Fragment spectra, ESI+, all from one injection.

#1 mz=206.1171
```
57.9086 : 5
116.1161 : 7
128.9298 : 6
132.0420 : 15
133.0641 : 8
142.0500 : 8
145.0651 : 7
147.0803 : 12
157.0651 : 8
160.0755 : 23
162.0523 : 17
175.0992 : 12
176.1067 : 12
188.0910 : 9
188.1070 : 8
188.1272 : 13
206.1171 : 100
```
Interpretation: Composition C12H16NO2+; not identified further. Eluted at 0.4 min.
Peaks: m/z 133.0641 C9H9O+ (C3H7NO lost); m/z 145.0651 C10H9O+ (C2H7NO lost); m/z 147.0803 C10H11O+ (C2H5NO lost); m/z 157.0651 C11H9O+ (CH7NO lost); m/z 160.0755 C10H10NO+ (C2H6O lost); m/z 175.0992 C11H13NO+•; m/z 176.1067 C11H14NO+ (CH2O lost); m/z 188.1070 C12H14NO+ (H2O lost); m/z 206.1171 C12H16NO2+ (precursor)

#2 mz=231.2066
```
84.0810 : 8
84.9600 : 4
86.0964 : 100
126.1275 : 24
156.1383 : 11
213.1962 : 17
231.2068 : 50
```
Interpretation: Composition C12H27N2O2+; not identified further. Eluted at 0.6 min.
Peaks: m/z 84.0810 C5H10N+; m/z 86.0964 C5H12N+; m/z 126.1275 C8H16N+; m/z 156.1383 C9H18NO+ (C3H9NO lost); m/z 213.1962 C12H25N2O+ (H2O lost); m/z 231.2068 C12H27N2O2+ (precursor)

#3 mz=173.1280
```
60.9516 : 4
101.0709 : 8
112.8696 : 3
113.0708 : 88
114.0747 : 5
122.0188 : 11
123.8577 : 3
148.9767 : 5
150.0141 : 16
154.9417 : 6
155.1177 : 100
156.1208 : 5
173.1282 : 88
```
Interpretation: C8H17N2O2+; most likely C8H16N2O2 as [M+H]+. No structure assigned. Eluted at 0.9 min.
Possible structures for C8H16N2O2 [M+H]+ (probability): 1-(3-hydroxybutyl)-1,3-diazinan-2-one, CC(O)CCN1CCCNC1=O (0.21); none of these (0.79)
Peaks: m/z 101.0709 C4H9N2O+ (C4H8O lost); m/z 113.0708 C5H9N2O+ (C3H8O lost); m/z 155.1177 C8H15N2O+ (H2O lost); m/z 173.1282 C8H17N2O2+ (precursor)

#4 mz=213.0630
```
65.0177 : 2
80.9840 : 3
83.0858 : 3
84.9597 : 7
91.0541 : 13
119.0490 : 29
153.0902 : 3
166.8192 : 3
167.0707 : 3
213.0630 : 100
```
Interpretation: C10H10N2NaO2+; most likely C10H10N2O2 as [M+Na]+. No structure assigned. This ion alone may not settle the call. Eluted at 2.8 min.
Peaks: m/z 91.0541 C7H7+; m/z 119.0490 C8H7O+ (C2H3N2NaO lost); m/z 213.0630 C10H10N2NaO2+ (precursor)

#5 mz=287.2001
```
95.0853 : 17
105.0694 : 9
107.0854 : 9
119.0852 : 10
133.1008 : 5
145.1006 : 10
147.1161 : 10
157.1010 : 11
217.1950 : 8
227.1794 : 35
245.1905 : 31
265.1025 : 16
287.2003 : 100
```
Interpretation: Composition C19H27O2+; not identified further. Eluted at 3.7 min.
Peaks: m/z 95.0853 C7H11+; m/z 105.0694 C8H9+; m/z 107.0854 C8H11+; m/z 119.0852 C9H11+; m/z 133.1008 C10H13+; m/z 145.1006 C11H13+; m/z 147.1161 C11H15+; m/z 157.1010 C12H13+; m/z 217.1950 C16H25+ (C3H2O2 lost); m/z 227.1794 C17H23+ (C2H4O2 lost); m/z 245.1905 C17H25O+ (C2H2O lost); m/z 287.2003 C19H27O2+ (precursor)

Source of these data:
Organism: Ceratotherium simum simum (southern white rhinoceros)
MS platform: Q Exactive
Study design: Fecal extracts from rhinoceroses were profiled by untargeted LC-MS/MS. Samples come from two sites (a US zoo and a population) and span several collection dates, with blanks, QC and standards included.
Sample: sex: male; material: feces; method: C18 reverse phase, positive ESI, Q Exactive; extract: methanol-water (1:1); health: healthy
Dataset: SD Zoo - Rhino fecal samples 2019
